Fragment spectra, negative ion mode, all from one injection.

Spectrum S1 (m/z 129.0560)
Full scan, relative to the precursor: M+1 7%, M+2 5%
{mz:44.9984 int:8 = CHO2- (loss of C5H8O) / mz:57.0348 int:46 = C3H5O- (loss of C3H4O2) / mz:59.0140 int:100 = C2H3O2- (loss of C4H6O) / mz:85.0298 int:58 = C4H5O2- (loss of C2H4O) / mz:85.0662 int:35 = C5H9O- (loss of CO2) / mz:86.0248 int:7 / mz:101.0248 int:10 = C4H5O3- (loss of C2H4) / mz:111.0461 int:16 = C6H7O2- (loss of H2O) / mz:129.0561 int:97 = precursor}
Annotation: Ion formula C6H9O3-; adduct and structure open. Retention time: 0.4 min. Energy setting: 30.

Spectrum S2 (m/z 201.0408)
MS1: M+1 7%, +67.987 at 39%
{mz:111.0092 int:81 = C5H3O3- (loss of C3H6O3) / mz:129.0193 int:18 = C5H5O4- (loss of C3H4O2) / mz:155.9321 int:18 / mz:163.9652 int:18 / mz:194.9776 int:21 / mz:201.0408 int:100 = precursor}
Annotation: Ion formula C8H9O6-; adduct and structure open. Retention time: 0.4 min. Energy setting: 30.
Chance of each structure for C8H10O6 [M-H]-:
13% ethyl 5-(dioxiran-3-yl)-3,5-dioxopentanoate, CCOC(=O)CC(=O)CC(=O)C1OO1
3% Ethyl aconitate, CCOC(=O)C=C(CC(=O)O)C(=O)O
84% other

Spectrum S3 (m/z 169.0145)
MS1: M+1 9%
{mz:47.0527 int:16 / mz:100.0345 int:13 / mz:125.0246 int:100 = C6H5O3- (loss of CO2) / mz:169.0138 int:66 = precursor}
Annotation: C7H5O5-; most likely C7H6O5 as [M-H]-. No structure assigned. Retention time: 0.4 min. Energy setting: 30.
Chance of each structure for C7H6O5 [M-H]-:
11% 3,4-dihydroxy-5-oxocyclohexa-1,3-diene-1-carboxylic acid, O=C(O)C1=CC(O)=C(O)C(=O)C1
5% Phloroglucinol carboxylic acid, O=C(O)c1c(O)cc(O)cc1O
84% other

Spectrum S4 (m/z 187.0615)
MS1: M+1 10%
{mz:125.0619 int:62 = C7H9O2- (loss of CH2O3) / mz:125.0978 int:69 / mz:137.8830 int:60 / mz:143.0719 int:100 = C7H11O3- (loss of CO2) / mz:187.0623 int:91 = precursor}
Annotation: C8H11O5-; most likely C8H12O5 as [M-H]-. No structure assigned. Retention time: 0.4 min. Energy setting: 30.
Chance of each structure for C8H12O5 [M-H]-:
25% 2-[(2S,5R)-5-(carboxymethyl)oxolan-2-yl]acetic acid, O=C(O)CC1CCC(CC(=O)O)O1
11% 2-Oxosuberate, O=C(O)CCCCCC(=O)C(=O)O
4% 2-[2-(carboxymethyl)oxolan-3-yl]acetic acid, O=C(O)CC1CCOC1CC(=O)O
60% other

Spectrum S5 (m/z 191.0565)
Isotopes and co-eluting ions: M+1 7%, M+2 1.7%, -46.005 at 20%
{mz:57.0347 int:7 = C3H5O- / mz:59.0141 int:5 = C2H3O2- / mz:85.0297 int:17 = C4H5O2- / mz:87.0089 int:2 / mz:89.0246 int:11 = C3H5O3- / mz:100.9440 int:2 / mz:101.0247 int:38 = C4H5O3- (loss of C3H6O3) / mz:101.0611 int:2 / mz:103.0403 int:10 = C4H7O3- (loss of C3H4O3) / mz:111.0086 int:4 / mz:111.0453 int:6 = C6H7O2- (loss of CH4O4) / mz:129.0197 int:91 = C5H5O4- (loss of C2H6O2) / mz:129.0560 int:39 = C6H9O3- (loss of CH2O3) / mz:145.0509 int:8 = C6H9O4- (loss of CH2O2) / mz:147.0307 int:17 = C5H7O5- (loss of C2H4O) / mz:150.1236 int:2 / mz:161.8008 int:2 / mz:173.0459 int:100 = C7H9O5- (loss of H2O) / mz:191.0565 int:73 = precursor}
Annotation: Ion formula C7H11O6-; adduct and structure open. Retention time: 0.4 min. Energy setting: 30.

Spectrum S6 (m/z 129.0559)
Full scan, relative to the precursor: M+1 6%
{mz:59.0142 int:83 = C2H3O2- (loss of C4H6O) / mz:85.0298 int:45 = C4H5O2- (loss of C2H4O) / mz:85.0658 int:36 = C5H9O- (loss of CO2) / mz:129.0564 int:100 = precursor}
Annotation: Ion formula C6H9O3-; adduct and structure open. Retention time: 0.5 min. Energy setting: 30.

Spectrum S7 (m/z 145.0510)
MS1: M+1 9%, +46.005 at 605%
{mz:57.0348 int:58 = C3H5O- (loss of C3H4O3) / mz:101.0610 int:28 = C5H9O2- (loss of CO2) / mz:127.0414 int:41 = C6H7O3- (loss of H2O) / mz:145.0513 int:100 = precursor}
Annotation: Ion formula C6H9O4-; adduct and structure open. Retention time: 0.5 min. Energy setting: 30.

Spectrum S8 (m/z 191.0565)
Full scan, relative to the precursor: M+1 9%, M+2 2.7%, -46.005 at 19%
{mz:43.9369 int:2 / mz:57.0347 int:5 = C3H5O- / mz:59.0140 int:6 = C2H3O2- / mz:71.0141 int:2 / mz:85.0297 int:20 = C4H5O2- / mz:87.0086 int:2 / mz:89.0247 int:13 = C3H5O3- / mz:101.0247 int:42 = C4H5O3- (loss of C3H6O3) / mz:103.0398 int:10 = C4H7O3- (loss of C3H4O3) / mz:111.0088 int:3 / mz:111.0453 int:7 = C6H7O2- (loss of CH4O4) / mz:129.0197 int:89 = C5H5O4- (loss of C2H6O2) / mz:129.0559 int:40 = C6H9O3- (loss of CH2O3) / mz:145.0506 int:10 = C6H9O4- (loss of CH2O2) / mz:147.0304 int:18 = C5H7O5- (loss of C2H4O) / mz:173.0459 int:100 = C7H9O5- (loss of H2O) / mz:191.0565 int:76 = precursor}
Annotation: Ion formula C7H11O6-; adduct and structure open. Retention time: 0.5 min. Energy setting: 30.

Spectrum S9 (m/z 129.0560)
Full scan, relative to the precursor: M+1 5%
{mz:44.9984 int:11 = CHO2- (loss of C5H8O) / mz:57.0347 int:38 = C3H5O- (loss of C3H4O2) / mz:59.0140 int:85 = C2H3O2- (loss of C4H6O) / mz:71.0141 int:6 = C3H3O2- (loss of C3H6O) / mz:73.0296 int:8 = C3H5O2- (loss of C3H4O) / mz:85.0296 int:48 = C4H5O2- (loss of C2H4O) / mz:85.0664 int:36 = C5H9O- (loss of CO2) / mz:101.0245 int:6 = C4H5O3- (loss of C2H4) / mz:111.0458 int:14 = C6H7O2- (loss of H2O) / mz:129.0561 int:100 = precursor}
Annotation: Ion formula C6H9O3-; adduct and structure open. Retention time: 0.5 min. Energy setting: 30.

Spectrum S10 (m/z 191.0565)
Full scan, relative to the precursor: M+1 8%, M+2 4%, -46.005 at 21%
{mz:57.0347 int:4 = C3H5O- / mz:59.0140 int:4 = C2H3O2- / mz:85.0297 int:17 = C4H5O2- / mz:85.0660 int:3 / mz:87.0090 int:3 / mz:89.0246 int:14 = C3H5O3- / mz:92.9644 int:2 / mz:101.0247 int:43 = C4H5O3- (loss of C3H6O3) / mz:103.0403 int:7 = C4H7O3- (loss of C3H4O3) / mz:111.0091 int:2 / mz:111.0453 int:8 = C6H7O2- (loss of CH4O4) / mz:129.0197 int:90 = C5H5O4- (loss of C2H6O2) / mz:129.0560 int:40 = C6H9O3- (loss of CH2O3) / mz:130.0592 int:2 / mz:134.9036 int:2 / mz:145.0510 int:12 = C6H9O4- (loss of CH2O2) / mz:147.0303 int:15 = C5H7O5- (loss of C2H4O) / mz:173.0458 int:100 = C7H9O5- (loss of H2O) / mz:174.0507 int:3 / mz:191.0564 int:69 = precursor}
Annotation: Ion formula C7H11O6-; adduct and structure open. Retention time: 0.6 min. Energy setting: 30.

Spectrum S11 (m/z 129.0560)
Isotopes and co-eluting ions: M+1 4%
{mz:44.9984 int:14 = CHO2- (loss of C5H8O) / mz:57.0348 int:34 = C3H5O- (loss of C3H4O2) / mz:59.0140 int:91 = C2H3O2- (loss of C4H6O) / mz:71.0141 int:7 = C3H3O2- (loss of C3H6O) / mz:85.0298 int:45 = C4H5O2- (loss of C2H4O) / mz:85.0660 int:42 = C5H9O- (loss of CO2) / mz:101.0251 int:12 = C4H5O3- (loss of C2H4) / mz:111.0459 int:19 = C6H7O2- (loss of H2O) / mz:129.0562 int:100 = precursor}
Annotation: Ion formula C6H9O3-; adduct and structure open. Retention time: 0.6 min. Energy setting: 30.

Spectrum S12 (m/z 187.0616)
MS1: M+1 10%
{mz:85.0298 int:100 = C4H5O2- / mz:143.0719 int:75 = C7H11O3- (loss of CO2) / mz:144.8870 int:42 / mz:187.0621 int:67 = precursor}
Annotation: C8H11O5-; most likely C8H12O5 as [M-H]-. No structure assigned. Retention time: 0.6 min. Energy setting: 30.

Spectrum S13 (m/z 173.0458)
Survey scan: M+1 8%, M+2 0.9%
{mz:57.0347 int:4 = C3H5O- / mz:59.0140 int:18 = C2H3O2- / mz:67.0555 int:8 = C5H7- / mz:76.9706 int:1 / mz:81.0345 int:1 / mz:83.0505 int:6 = C5H7O- (loss of C2H2O4) / mz:85.0297 int:48 = C4H5O2- (loss of C3H4O3) / mz:85.0661 int:22 = C5H9O- (loss of C2O4) / mz:90.9659 int:1 / mz:101.0246 int:22 = C4H5O3- (loss of C3H4O2) / mz:111.0455 int:84 = C6H7O2- (loss of CH2O3) / mz:112.0490 int:2 / mz:129.0198 int:44 = C5H5O4- (loss of C2H4O) / mz:129.0560 int:100 = C6H9O3- (loss of CO2) / mz:130.0600 int:2 / mz:145.0511 int:21 = C6H9O4- (loss of CO) / mz:154.9477 int:87 / mz:155.9478 int:3 / mz:173.0458 int:99 = precursor}
Annotation: C7H9O5-; most likely C7H10O5 as [M-H]-. No structure assigned. Retention time: 0.6 min. Energy setting: 30.
Chance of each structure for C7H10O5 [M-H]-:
30% 2-Oxoheptanedioic acid, O=C(O)CCCCC(=O)C(=O)O
5% C=C(C(=O)O)C(O)CCC(=O)O (in silico)
4% 2-(2-oxoethyl)pentanedioic acid, O=CCC(CCC(=O)O)C(=O)O
3% O=C(O)CCC1OC(=O)CC1O (in silico)
58% other

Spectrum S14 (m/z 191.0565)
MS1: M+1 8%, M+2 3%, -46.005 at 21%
{mz:57.0349 int:4 = C3H5O- / mz:59.0140 int:7 = C2H3O2- / mz:79.0502 int:3 / mz:85.0297 int:20 = C4H5O2- / mz:89.0248 int:10 = C3H5O3- / mz:101.0247 int:43 = C4H5O3- (loss of C3H6O3) / mz:103.0407 int:10 = C4H7O3- (loss of C3H4O3) / mz:111.0085 int:2 / mz:111.0456 int:9 = C6H7O2- (loss of CH4O4) / mz:129.0197 int:95 = C5H5O4- (loss of C2H6O2) / mz:129.0560 int:38 = C6H9O3- (loss of CH2O3) / mz:145.0515 int:9 = C6H9O4- (loss of CH2O2) / mz:147.0308 int:15 = C5H7O5- (loss of C2H4O) / mz:173.0458 int:100 = C7H9O5- (loss of H2O) / mz:191.0565 int:63 = precursor}
Annotation: Ion formula C7H11O6-; adduct and structure open. Retention time: 0.7 min. Energy setting: 30.

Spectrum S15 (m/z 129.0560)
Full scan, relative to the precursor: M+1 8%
{mz:47.9617 int:32 / mz:57.0347 int:40 = C3H5O- (loss of C3H4O2) / mz:59.0142 int:97 = C2H3O2- (loss of C4H6O) / mz:85.0295 int:47 = C4H5O2- (loss of C2H4O) / mz:85.0660 int:46 = C5H9O- (loss of CO2) / mz:129.0562 int:100 = precursor}
Annotation: Ion formula C6H9O3-; adduct and structure open. Retention time: 0.7 min. Energy setting: 30.

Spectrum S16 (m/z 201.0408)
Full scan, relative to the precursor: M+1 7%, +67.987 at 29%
{mz:59.0138 int:23 = C2H3O2- / mz:111.0094 int:78 = C5H3O3- (loss of C3H6O3) / mz:147.9762 int:18 / mz:153.8582 int:20 / mz:191.7870 int:19 / mz:201.0403 int:100 = precursor}
Annotation: Ion formula C8H9O6-; adduct and structure open. Retention time: 0.7 min. Energy setting: 30.
Chance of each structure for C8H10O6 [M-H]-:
28% 2-(1,2-dihydroxypropyl)-1,3-dioxepine-4,7-dione, CC(O)C(O)C1OC(=O)C=CC(=O)O1
12% [5-(2-hydroxyethyl)-2-oxo-1,3-dioxol-4-yl]methyl acetate, CC(=O)OCc1oc(=O)oc1CCO
8% 2-[2-(2-ethoxy-2-oxoethyl)-3-oxooxiran-2-yl]acetic acid, CCOC(=O)CC1(CC(=O)O)OC1=O
52% other

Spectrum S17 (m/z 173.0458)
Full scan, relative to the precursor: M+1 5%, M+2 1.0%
{mz:57.0347 int:4 = C3H5O- / mz:59.0140 int:19 = C2H3O2- / mz:67.0556 int:6 = C5H7- / mz:71.0141 int:3 / mz:81.0345 int:1 / mz:83.0506 int:6 = C5H7O- (loss of C2H2O4) / mz:85.0297 int:36 = C4H5O2- (loss of C3H4O3) / mz:85.0662 int:20 = C5H9O- (loss of C2O4) / mz:100.9678 int:17 / mz:101.0247 int:15 = C4H5O3- (loss of C3H4O2) / mz:111.0455 int:79 = C6H7O2- (loss of CH2O3) / mz:111.0820 int:6 / mz:112.0488 int:2 / mz:127.9573 int:3 / mz:128.9579 int:2 / mz:129.0197 int:41 = C5H5O4- (loss of C2H4O) / mz:129.0561 int:100 = C6H9O3- (loss of CO2) / mz:130.0595 int:2 / mz:145.0510 int:15 = C6H9O4- (loss of CO) / mz:150.0479 int:1 / mz:154.9478 int:12 / mz:173.0458 int:92 = precursor}
Annotation: Ion formula C7H9O5-; adduct and structure open. Retention time: 0.7 min. Energy setting: 30.

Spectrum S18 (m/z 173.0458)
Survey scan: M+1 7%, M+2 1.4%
{mz:57.0347 int:4 = C3H5O- / mz:59.0140 int:20 = C2H3O2- / mz:67.0556 int:7 = C5H7- / mz:71.0139 int:2 = C3H3O2- / mz:83.0501 int:6 = C5H7O- (loss of C2H2O4) / mz:85.0297 int:38 = C4H5O2- (loss of C3H4O3) / mz:85.0661 int:19 = C5H9O- (loss of C2O4) / mz:101.0247 int:18 = C4H5O3- (loss of C3H4O2) / mz:111.0080 int:1 / mz:111.0455 int:75 = C6H7O2- (loss of CH2O3) / mz:111.0818 int:3 / mz:127.0406 int:1 = C6H7O3- (loss of CH2O2) / mz:129.0197 int:41 = C5H5O4- (loss of C2H4O) / mz:129.0561 int:100 = C6H9O3- (loss of CO2) / mz:130.0595 int:2 / mz:131.0826 int:1 / mz:145.0511 int:17 / mz:154.9478 int:11 / mz:155.0355 int:2 = C7H7O4- (loss of H2O) / mz:173.0459 int:85 = precursor}
Annotation: Level 3: related to the [M-H]- ion of 3-Hydroxyglutaric acid, O=C(O)CC(O)CC(=O)O, with +C2H2 (+26.0157 Da). So [M-H]- of C7H10O5. The scaffold is a hypothesis. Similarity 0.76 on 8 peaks. Retention time: 0.8 min. Energy setting: 30.

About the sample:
Organism or sample type: Thermus thermophilus
MS platform: Thermo Orbitrap Exploris 120
Sample: material: sterilized milk culture; strain: isolate AR1; group: thermophile; treatment: thermophilic isolate inoculated, 55 C for 48 hours; method: negative ion mode; chromatography: Reversed phase; ACQUITY UPLC HSS T3 (150 x 2.1mm,1.8um)
Dataset: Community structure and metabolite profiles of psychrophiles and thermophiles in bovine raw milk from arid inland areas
